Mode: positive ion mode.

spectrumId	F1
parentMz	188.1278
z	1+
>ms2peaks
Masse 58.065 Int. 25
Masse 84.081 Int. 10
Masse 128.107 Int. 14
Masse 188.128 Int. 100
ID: Composition C9H18NO3+; not identified further. Estimated probability 0.99. Retention time: 7.0 min. CE 50.
Assigned peaks: 58.065 C3H8N+ (C6H10O3 lost); 84.081 C5H10N+ (C4H8O3 lost); 128.107 C7H14NO+ (C2H4O2 lost); 188.128 C9H18NO3+ (precursor)
Chance of each structure for C9H18NO3 [M]+: CC(=O)OC1CC[N+](C)(C)CCO1 (in silico): 0.15; COC(=O)C1(O)CC[N+](C)(C)CC1 (in silico): 0.03; not listed: 0.82

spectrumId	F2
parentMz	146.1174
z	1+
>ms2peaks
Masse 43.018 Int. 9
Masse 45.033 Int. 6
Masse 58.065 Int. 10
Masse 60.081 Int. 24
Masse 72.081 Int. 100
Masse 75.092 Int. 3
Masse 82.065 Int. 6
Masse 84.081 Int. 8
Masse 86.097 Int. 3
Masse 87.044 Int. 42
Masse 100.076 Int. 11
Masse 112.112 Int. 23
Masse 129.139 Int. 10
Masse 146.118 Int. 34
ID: Composition C7H16NO2+; not identified further. Estimated probability 1.00. Retention time: 7.0 min. CE 50.
Assigned peaks: 43.018 C2H3O+ (C5H13NO lost); 45.033 C2H5O+ (C5H11NO lost); 58.065 C3H8N+ (C4H8O2 lost); 60.081 C3H10N+ (C4H6O2 lost); 72.081 C4H10N+ (C3H6O2 lost); 82.065 C5H8N+ (C2H8O2 lost); 84.081 C5H10N+ (C2H6O2 lost); 87.044 C4H7O2+ (C3H9N lost); 100.076 C5H10NO+ (C2H6O lost); 146.118 C7H16NO2+ (precursor)

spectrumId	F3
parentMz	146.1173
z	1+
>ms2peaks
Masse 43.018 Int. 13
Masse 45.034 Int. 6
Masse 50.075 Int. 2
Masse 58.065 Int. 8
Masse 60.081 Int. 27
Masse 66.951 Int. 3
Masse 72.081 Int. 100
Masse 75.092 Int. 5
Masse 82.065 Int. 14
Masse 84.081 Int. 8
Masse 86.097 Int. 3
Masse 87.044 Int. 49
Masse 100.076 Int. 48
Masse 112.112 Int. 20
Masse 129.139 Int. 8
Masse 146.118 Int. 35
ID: Composition C7H16NO2+; not identified further. Estimated probability 1.00. Retention time: 7.0 min. CE 50.
Assigned peaks: 43.018 C2H3O+ (C5H13NO lost); 45.034 C2H5O+ (C5H11NO lost); 58.065 C3H8N+ (C4H8O2 lost); 60.081 C3H10N+ (C4H6O2 lost); 72.081 C4H10N+ (C3H6O2 lost); 82.065 C5H8N+ (C2H8O2 lost); 84.081 C5H10N+ (C2H6O2 lost); 87.044 C4H7O2+ (C3H9N lost); 100.076 C5H10NO+ (C2H6O lost); 146.118 C7H16NO2+ (precursor)
Chance of each structure for C7H16NO2 [M]+: 1-carboxypropan-2-yl(trimethyl)azanium, CC(CC(=O)O)[N+](C)(C)C: 0.26; 2-carboxypropyl(trimethyl)azanium, CC(C[N+](C)(C)C)C(=O)O: 0.05; Deoxycarnitine, C[N+](C)(C)CCCC(=O)O: 0.05; (2-hydroxy-3-oxobutyl)-trimethylazanium, CC(=O)C(O)C[N+](C)(C)C: 0.04; 1-acetyloxyethyl(trimethyl)azanium, CC(=O)OC(C)[N+](C)(C)C: 0.04; not listed: 0.56

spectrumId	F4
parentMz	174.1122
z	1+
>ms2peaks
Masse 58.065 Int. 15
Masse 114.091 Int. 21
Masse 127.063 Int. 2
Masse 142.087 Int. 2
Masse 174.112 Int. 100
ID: Composition C8H16NO3+; not identified further. Estimated probability 1.00. Retention time: 6.9 min. CE 50.
Assigned peaks: 58.065 C3H8N+ (C5H8O3 lost); 114.091 C6H12NO+ (C2H4O2 lost); 142.087 C7H12NO2+ (CH4O lost); 174.112 C8H16NO3+ (precursor)
Chance of each structure for C8H16NO3 [M]+: COC(=O)C1CC(O)C[N+]1(C)C (in silico): 0.12; COC(=O)C1C(O)CC[N+]1(C)C (in silico): 0.07; not listed: 0.81

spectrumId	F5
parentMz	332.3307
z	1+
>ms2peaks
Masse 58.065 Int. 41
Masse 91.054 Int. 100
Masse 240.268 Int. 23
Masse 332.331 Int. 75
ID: Composition C23H42N+; not identified further. Estimated probability 1.00. Retention time: 7.0 min. CE 50.
Assigned peaks: 58.065 C3H8N+; 91.054 C7H7+; 240.268 C16H34N+ (C7H8 lost); 332.331 C23H42N+ (precursor)

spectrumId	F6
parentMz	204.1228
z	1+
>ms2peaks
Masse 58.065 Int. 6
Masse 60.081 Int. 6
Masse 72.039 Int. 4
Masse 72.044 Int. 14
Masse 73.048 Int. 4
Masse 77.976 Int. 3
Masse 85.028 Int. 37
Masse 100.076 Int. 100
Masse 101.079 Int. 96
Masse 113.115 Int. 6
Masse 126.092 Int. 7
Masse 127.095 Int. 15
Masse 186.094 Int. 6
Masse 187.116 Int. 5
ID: Composition C9H18NO4+; not identified further. Estimated probability 0.98. Retention time: 7.0 min. CE 50.
Assigned peaks: 58.065 C3H8N+ (C6H10O4 lost); 60.081 C3H10N+ (C6H8O4 lost); 72.044 C3H6NO+ (C6H12O3 lost); 85.028 C4H5O2+ (C5H13NO2 lost); 100.076 C5H10NO+ (C4H8O3 lost); 126.092 C7H12NO+ (C2H6O3 lost)

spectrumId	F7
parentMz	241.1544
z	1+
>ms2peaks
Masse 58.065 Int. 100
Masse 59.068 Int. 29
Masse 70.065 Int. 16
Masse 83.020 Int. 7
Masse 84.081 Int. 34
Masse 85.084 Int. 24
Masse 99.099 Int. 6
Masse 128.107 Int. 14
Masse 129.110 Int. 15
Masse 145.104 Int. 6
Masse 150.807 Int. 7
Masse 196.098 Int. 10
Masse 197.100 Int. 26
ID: Composition C12H21N2O3+; not identified further. Estimated probability 0.99. Retention time: 6.9 min. CE 50.
Assigned peaks: 58.065 C3H8N+ (C9H13NO3 lost); 70.065 C4H8N+ (C8H13NO3 lost); 84.081 C5H10N+ (C7H11NO3 lost); 128.107 C7H14NO+ (C5H7NO2 lost)
Chance of each structure for C12H17NO3 [M+NH4]+: Ethamivan, CCN(CC)C(=O)c1ccc(O)c(OC)c1: 0.15; not listed: 0.85

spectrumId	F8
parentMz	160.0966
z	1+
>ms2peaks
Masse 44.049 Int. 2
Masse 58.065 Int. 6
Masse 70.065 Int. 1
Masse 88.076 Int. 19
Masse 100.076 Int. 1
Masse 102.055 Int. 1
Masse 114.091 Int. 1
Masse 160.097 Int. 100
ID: Composition C7H14NO3+; not identified further. Estimated probability 1.00. Retention time: 7.0 min. CE 50.
Assigned peaks: 44.049 C2H6N+ (C5H8O3 lost); 58.065 C3H8N+ (C4H6O3 lost); 88.076 C4H10NO+ (C3H4O2 lost); 100.076 C5H10NO+ (C2H4O2 lost); 102.055 C4H8NO2+ (C3H6O lost); 160.097 C7H14NO3+ (precursor)

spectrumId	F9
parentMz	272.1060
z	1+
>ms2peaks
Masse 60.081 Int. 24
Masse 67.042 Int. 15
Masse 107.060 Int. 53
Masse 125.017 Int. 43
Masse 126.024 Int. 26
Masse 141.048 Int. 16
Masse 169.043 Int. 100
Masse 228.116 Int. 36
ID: Composition C11H18N3O3S+; not identified further. Estimated probability 1.00. Retention time: 6.9 min. CE 50.
Assigned peaks: 60.081 C3H10N+; 107.060 C6H7N2+ (C5H11NO3S lost); 125.017 C5H5N2S+ (C6H13NO3 lost); 126.024 C5H6N2S+•; 141.048 C6H9N2S+ (C5H9NO3 lost); 169.043 C7H9N2OS+ (C4H9NO2 lost); 228.116 C10H18N3OS+ (CO2 lost)

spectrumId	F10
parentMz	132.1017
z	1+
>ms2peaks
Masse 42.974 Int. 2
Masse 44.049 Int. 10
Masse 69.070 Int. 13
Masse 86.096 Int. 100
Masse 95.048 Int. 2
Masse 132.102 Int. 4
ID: Composition C6H14NO2+; not identified further. Estimated probability 1.00. Retention time: 7.0 min. CE 50.
Assigned peaks: 44.049 C2H6N+ (C4H8O2 lost); 69.070 C5H9+ (CH5NO2 lost); 86.096 C5H12N+ (CH2O2 lost); 132.102 C6H14NO2+ (precursor)

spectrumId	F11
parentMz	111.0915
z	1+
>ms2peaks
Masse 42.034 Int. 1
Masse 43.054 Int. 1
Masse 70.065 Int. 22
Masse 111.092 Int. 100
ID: Composition C6H11N2+; not identified further. Estimated probability 0.99. Retention time: 7.0 min. CE 50.
Assigned peaks: 43.054 C3H7+ (C3H4N2 lost); 70.065 C4H8N+ (C2H3N lost); 111.092 C6H11N2+ (precursor)

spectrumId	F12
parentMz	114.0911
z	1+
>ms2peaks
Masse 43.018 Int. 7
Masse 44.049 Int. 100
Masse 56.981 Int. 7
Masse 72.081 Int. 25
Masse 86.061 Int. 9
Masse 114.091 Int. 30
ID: Composition C6H12NO+; not identified further. Estimated probability 0.97. Retention time: 7.0 min. CE 50.
Assigned peaks: 43.018 C2H3O+ (C4H9N lost); 44.049 C2H6N+ (C4H6O lost); 72.081 C4H10N+ (C2H2O lost); 86.061 C4H8NO+ (C2H4 lost); 114.091 C6H12NO+ (precursor)

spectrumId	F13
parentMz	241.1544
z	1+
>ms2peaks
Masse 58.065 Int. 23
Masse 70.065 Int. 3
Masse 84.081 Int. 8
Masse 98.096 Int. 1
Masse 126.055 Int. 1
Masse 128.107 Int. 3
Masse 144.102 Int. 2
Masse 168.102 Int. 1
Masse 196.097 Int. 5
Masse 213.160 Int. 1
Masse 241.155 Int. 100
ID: Composition C12H21N2O3+; not identified further. Likely class: Carboxylic acids and derivatives. Estimated probability 1.00. Retention time: 6.9 min. CE 50.
Assigned peaks: 58.065 C3H8N+ (C9H13NO3 lost); 70.065 C4H8N+ (C8H13NO3 lost); 84.081 C5H10N+ (C7H11NO3 lost); 98.096 C6H12N+ (C6H9NO3 lost); 128.107 C7H14NO+ (C5H7NO2 lost); 144.102 C7H14NO2+ (C5H7NO lost); 196.097 C10H14NO3+ (C2H7N lost); 241.155 C12H21N2O3+ (precursor)
Chance of each structure: N,N-dimethyl-prolyl-proline, C[N+]1(C)CCCC1C(=O)N1CCCC1C(=O)O as [M]+: 0.30; CN(C)CCC=CC(=O)N1CCCC1C(=O)O as [M+H]+ (in silico): 0.03; not listed: 0.67

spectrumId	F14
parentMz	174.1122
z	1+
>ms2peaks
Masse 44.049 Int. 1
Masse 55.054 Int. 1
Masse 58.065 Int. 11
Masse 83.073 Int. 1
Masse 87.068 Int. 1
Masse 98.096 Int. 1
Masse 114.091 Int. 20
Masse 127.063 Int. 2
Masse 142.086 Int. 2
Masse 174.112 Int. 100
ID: Composition C8H16NO3+; not identified further. Estimated probability 1.00. Retention time: 7.0 min. CE 50.
Assigned peaks: 44.049 C2H6N+ (C6H10O3 lost); 58.065 C3H8N+ (C5H8O3 lost); 98.096 C6H12N+ (C2H4O3 lost); 114.091 C6H12NO+ (C2H4O2 lost); 142.086 C7H12NO2+ (CH4O lost); 174.112 C8H16NO3+ (precursor)
Chance of each structure for C8H16NO3 [M]+: COC(=O)C1CC(O)C[N+]1(C)C (in silico): 0.12; COC(=O)C1C(O)CC[N+]1(C)C (in silico): 0.07; not listed: 0.81

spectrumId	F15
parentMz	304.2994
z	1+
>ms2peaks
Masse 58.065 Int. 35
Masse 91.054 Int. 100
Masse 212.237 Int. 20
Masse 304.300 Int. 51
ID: Benzododecinium, CCCCCCCCCCCC[N+](C)(C)Cc1ccccc1 or a close isomer (C21H38N, [M]+). Estimated probability 0.97. Retention time: 6.9 min. CE 50.
Assigned peaks: 58.065 C3H8N+; 91.054 C7H7+; 212.237 C14H30N+ (C7H8 lost); 304.300 C21H38N+ (precursor)
Chance of each structure for C21H38N [M]+: Benzododecinium, CCCCCCCCCCCC[N+](C)(C)Cc1ccccc1: 0.97; not listed: 0.03

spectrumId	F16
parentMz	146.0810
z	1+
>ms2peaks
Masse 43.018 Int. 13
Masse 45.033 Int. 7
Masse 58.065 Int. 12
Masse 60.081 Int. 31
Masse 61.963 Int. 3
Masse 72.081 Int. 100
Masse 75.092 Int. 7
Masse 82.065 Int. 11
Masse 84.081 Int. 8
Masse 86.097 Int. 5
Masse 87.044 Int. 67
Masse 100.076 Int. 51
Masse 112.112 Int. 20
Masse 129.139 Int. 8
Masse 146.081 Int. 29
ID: Likely formula C6H11NO3 ([M+H]+, ion C6H12NO3+). Estimated probability 0.97. Retention time: 7.0 min. CE 50.
Assigned peaks: 43.018 C2H3O+ (C4H9NO2 lost); 45.033 C2H5O+ (C4H7NO2 lost); 58.065 C3H8N+ (C3H4O3 lost); 60.081 C3H10N+ (C3H2O3 lost); 72.081 C4H10N+ (C2H2O3 lost); 82.065 C5H8N+ (CH2O2 + H2O lost); 84.081 C5H10N+ (CH2O3 lost); 87.044 C4H7O2+ (C2H5NO lost); 100.076 C5H10NO+ (CH2O2 lost); 146.081 C6H12NO3+ (precursor)

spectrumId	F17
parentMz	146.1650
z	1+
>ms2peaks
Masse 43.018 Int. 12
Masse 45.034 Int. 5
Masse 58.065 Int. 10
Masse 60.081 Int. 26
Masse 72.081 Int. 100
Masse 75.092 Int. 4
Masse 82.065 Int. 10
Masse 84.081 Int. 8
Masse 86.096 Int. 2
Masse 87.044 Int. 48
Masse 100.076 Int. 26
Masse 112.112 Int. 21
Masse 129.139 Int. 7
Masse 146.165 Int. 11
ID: [M+H]+ of C7H19N3: spermidine, NCCCCNCCCN. Estimated probability 0.92. Retention time: 7.0 min. CE 50.
Assigned peaks: 58.065 C3H8N+ (C4H12N2 lost); 60.081 C3H10N+ (C4H10N2 lost); 72.081 C4H10N+ (C3H10N2 lost); 129.139 C7H17N2+ (NH3 lost); 146.165 C7H20N3+ (precursor)
Chance of each structure for C7H19N3 [M+H]+: spermidine, NCCCCNCCCN: 0.92; not listed: 0.08

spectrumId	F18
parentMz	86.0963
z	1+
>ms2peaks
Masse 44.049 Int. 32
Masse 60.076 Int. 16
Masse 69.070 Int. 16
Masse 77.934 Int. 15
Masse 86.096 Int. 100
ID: Composition C5H12N+; not identified further. Possibly formed in the source. Estimated probability 1.00. Retention time: 7.0 min. CE 50.
Assigned peaks: 44.049 C2H6N+ (C3H6 lost); 69.070 C5H9+ (NH3 lost); 86.096 C5H12N+ (precursor)

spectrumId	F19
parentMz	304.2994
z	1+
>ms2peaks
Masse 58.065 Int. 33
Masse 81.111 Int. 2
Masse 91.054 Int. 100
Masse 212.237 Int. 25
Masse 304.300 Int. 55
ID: Composition C21H38N+; not identified further. Estimated probability 1.00. Retention time: 7.0 min. CE 50.
Assigned peaks: 58.065 C3H8N+; 91.054 C7H7+; 212.237 C14H30N+ (C7H8 lost); 304.300 C21H38N+ (precursor)

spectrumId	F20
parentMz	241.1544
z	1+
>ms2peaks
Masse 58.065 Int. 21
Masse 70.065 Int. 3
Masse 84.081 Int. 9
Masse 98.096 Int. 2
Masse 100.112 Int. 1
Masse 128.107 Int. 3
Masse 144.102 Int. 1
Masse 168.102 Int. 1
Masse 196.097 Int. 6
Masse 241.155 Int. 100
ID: Composition C12H21N2O3+; not identified further. Likely class: Carboxylic acids and derivatives. Estimated probability 1.00. Retention time: 7.0 min. CE 50.
Assigned peaks: 58.065 C3H8N+ (C9H13NO3 lost); 70.065 C4H8N+ (C8H13NO3 lost); 84.081 C5H10N+ (C7H11NO3 lost); 98.096 C6H12N+ (C6H9NO3 lost); 128.107 C7H14NO+ (C5H7NO2 lost); 144.102 C7H14NO2+ (C5H7NO lost); 196.097 C10H14NO3+ (C2H7N lost); 241.155 C12H21N2O3+ (precursor)
Chance of each structure: N,N-dimethyl-prolyl-proline, C[N+]1(C)CCCC1C(=O)N1CCCC1C(=O)O as [M]+: 0.30; CN(C)CCC=CC(=O)N1CCCC1C(=O)O as [M+H]+ (in silico): 0.03; not listed: 0.67

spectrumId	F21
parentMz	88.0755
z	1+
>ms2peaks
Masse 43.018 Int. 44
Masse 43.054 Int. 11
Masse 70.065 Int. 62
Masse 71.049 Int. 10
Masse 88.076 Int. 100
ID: Likely formula C4H9NO ([M+H]+, ion C4H10NO+). Estimated probability 0.93. Retention time: 6.9 min. CE 50.
Assigned peaks: 43.018 C2H3O+ (C2H7N lost); 43.054 C3H7+ (CH3NO lost); 70.065 C4H8N+ (H2O lost); 71.049 C4H7O+ (NH3 lost); 88.076 C4H10NO+ (precursor)

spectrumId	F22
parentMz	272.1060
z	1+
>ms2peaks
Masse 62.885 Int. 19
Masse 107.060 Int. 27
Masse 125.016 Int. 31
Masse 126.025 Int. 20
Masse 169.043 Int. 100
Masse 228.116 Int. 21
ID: Composition C11H18N3O3S+; not identified further. Likely class: Carboxylic acids and derivatives. Estimated probability 1.00. Retention time: 7.0 min. CE 50.
Assigned peaks: 107.060 C6H7N2+ (C5H11NO3S lost); 125.016 C5H5N2S+ (C6H13NO3 lost); 126.025 C5H6N2S+•; 169.043 C7H9N2OS+ (C4H9NO2 lost); 228.116 C10H18N3OS+ (CO2 lost)

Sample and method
Organism or sample type: Homo sapiens (uninfected)
Mass spectrometer: Thermo Orbitrap Exploris 240
Run details: health: uninfected; time: 12 h; material: red blood cells; treatment: vehicle (DMSO); chromatography: HILIC; Atlantis Premier BEH Z-HILIC (100 x 2.1mm, 1.7um)
Title: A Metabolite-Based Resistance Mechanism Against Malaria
